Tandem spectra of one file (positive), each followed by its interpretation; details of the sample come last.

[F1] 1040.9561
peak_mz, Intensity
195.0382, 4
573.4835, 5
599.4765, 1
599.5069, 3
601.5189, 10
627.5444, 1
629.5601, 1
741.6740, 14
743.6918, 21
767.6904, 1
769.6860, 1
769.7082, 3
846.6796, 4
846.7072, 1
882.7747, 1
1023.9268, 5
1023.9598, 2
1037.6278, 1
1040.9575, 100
C67H126NO6+; most likely C67H122O6 as [M+NH4]+. No structure assigned. (p = 0.95). Observed at 706 s.
Assigned peaks: 599.5069 = C39H67O4+; 601.5189 = C39H69O4+; 741.6740 = C49H89O4+; 743.6918 = C49H91O4+; 767.6904 = C51H91O4+; 769.7082 = C51H93O4+; 1023.9268 = C67H123O6+ (loss of NH3); 1040.9575 = C67H126NO6+ precursor

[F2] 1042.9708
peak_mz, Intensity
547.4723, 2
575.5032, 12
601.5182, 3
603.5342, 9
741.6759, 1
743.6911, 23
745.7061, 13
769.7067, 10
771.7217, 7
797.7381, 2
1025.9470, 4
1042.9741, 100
Ion formula probably C67H128NO6+. Observed at 719 s.
Assigned peaks: 575.5032 = C37H67O4+; 601.5182 = C39H69O4+; 603.5342 = C39H71O4+; 741.6759 = C49H89O4+; 743.6911 = C49H91O4+; 745.7061 = C49H93O4+; 769.7067 = C51H93O4+; 771.7217 = C51H95O4+; 797.7381 = C53H97O4+; 1025.9470 = C67H125O6+ (loss of NH3); 1042.9741 = C67H128NO6+ precursor

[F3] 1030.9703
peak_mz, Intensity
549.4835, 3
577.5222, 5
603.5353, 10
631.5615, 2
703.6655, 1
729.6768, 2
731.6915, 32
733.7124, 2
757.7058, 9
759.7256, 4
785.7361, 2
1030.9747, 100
C66H128NO6+; most likely C66H124O6 as [M+NH4]+. No structure assigned. (p = 0.93). Observed at 726 s.
Assigned peaks: 577.5222 = C37H69O4+; 603.5353 = C39H71O4+; 703.6655 = C46H87O4+; 729.6768 = C48H89O4+; 731.6915 = C48H91O4+; 733.7124 = C48H93O4+; 757.7058 = C50H93O4+; 759.7256 = C50H95O4+; 785.7361 = C52H97O4+; 1030.9747 = C66H128NO6+ precursor

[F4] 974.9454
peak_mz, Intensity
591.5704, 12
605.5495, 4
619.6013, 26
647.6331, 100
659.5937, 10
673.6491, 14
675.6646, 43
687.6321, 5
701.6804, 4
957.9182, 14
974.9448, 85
Ion formula probably C63H124NO5+. Observed at 728 s.
Assigned peaks: 591.5704 = C39H75O3+; 605.5495 = C39H73O4+; 619.6013 = C41H79O3+; 647.6331 = C43H83O3+; 673.6491 = C45H85O3+; 675.6646 = C45H87O3+; 701.6804 = C47H89O3+; 957.9182 = C63H121O5+ (loss of NH3); 974.9448 = C63H124NO5+ precursor

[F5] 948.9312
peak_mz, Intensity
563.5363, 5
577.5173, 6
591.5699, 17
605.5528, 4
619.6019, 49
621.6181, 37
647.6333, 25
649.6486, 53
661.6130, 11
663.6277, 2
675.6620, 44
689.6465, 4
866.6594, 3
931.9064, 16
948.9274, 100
Ion formula probably C61H122NO5+. Observed at 730 s.
Assigned peaks: 591.5699 = C39H75O3+; 619.6019 = C41H79O3+; 621.6181 = C41H81O3+; 647.6333 = C43H83O3+; 649.6486 = C43H85O3+; 663.6277 = C43H83O4+; 675.6620 = C45H87O3+; 931.9064 = C61H119O5+ (loss of NH3); 948.9274 = C61H122NO5+ precursor

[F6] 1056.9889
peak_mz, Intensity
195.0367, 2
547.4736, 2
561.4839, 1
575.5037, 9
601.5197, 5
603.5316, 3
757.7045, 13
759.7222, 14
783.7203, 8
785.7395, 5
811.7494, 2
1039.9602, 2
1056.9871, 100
Ion formula probably C68H130NO6+. Observed at 732 s.
Assigned peaks: 601.5197 = C39H69O4+; 757.7045 = C50H93O4+; 759.7222 = C50H95O4+; 783.7203 = C52H95O4+; 785.7395 = C52H97O4+; 1039.9602 = C68H127O6+ (loss of NH3); 1056.9871 = C68H130NO6+ precursor

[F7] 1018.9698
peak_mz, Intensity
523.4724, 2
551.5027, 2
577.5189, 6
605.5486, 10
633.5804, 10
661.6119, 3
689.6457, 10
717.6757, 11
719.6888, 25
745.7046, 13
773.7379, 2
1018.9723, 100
triacylglycerol; TG 62:1; C65H124O6; [M+NH4]+. Observed at 736 s.
Assigned peaks: 577.5189 = C37H69O4+; 605.5486 = C39H73O4+; 633.5804 = C41H77O4+; 661.6119 = C43H81O4+; 689.6457 = C45H85O4+; 717.6757 = C47H89O4+; 719.6888 = C47H91O4+; 745.7046 = C49H93O4+; 773.7379 = C51H97O4+; 1018.9723 = C65H128NO6+ precursor

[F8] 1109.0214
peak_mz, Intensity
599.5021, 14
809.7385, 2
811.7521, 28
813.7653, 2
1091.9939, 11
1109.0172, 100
C72H134NO6+; most likely C72H130O6 as [M+NH4]+. No structure assigned. (p = 0.90). Observed at 737 s.
Assigned peaks: 809.7385 = C54H97O4+; 811.7521 = C54H99O4+; 1091.9939 = C72H131O6+ (loss of NH3); 1109.0172 = C72H134NO6+ precursor

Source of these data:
Sample origin: Mus musculus
Strain: BKS (C57BLKS/J)
Method: QTOF positive mode
Time: 36 weeks of age
Material: sciatic nerve
Treatment: high-fat diet (54% kcal lard)
Genotype: db/+ heterozygote
Data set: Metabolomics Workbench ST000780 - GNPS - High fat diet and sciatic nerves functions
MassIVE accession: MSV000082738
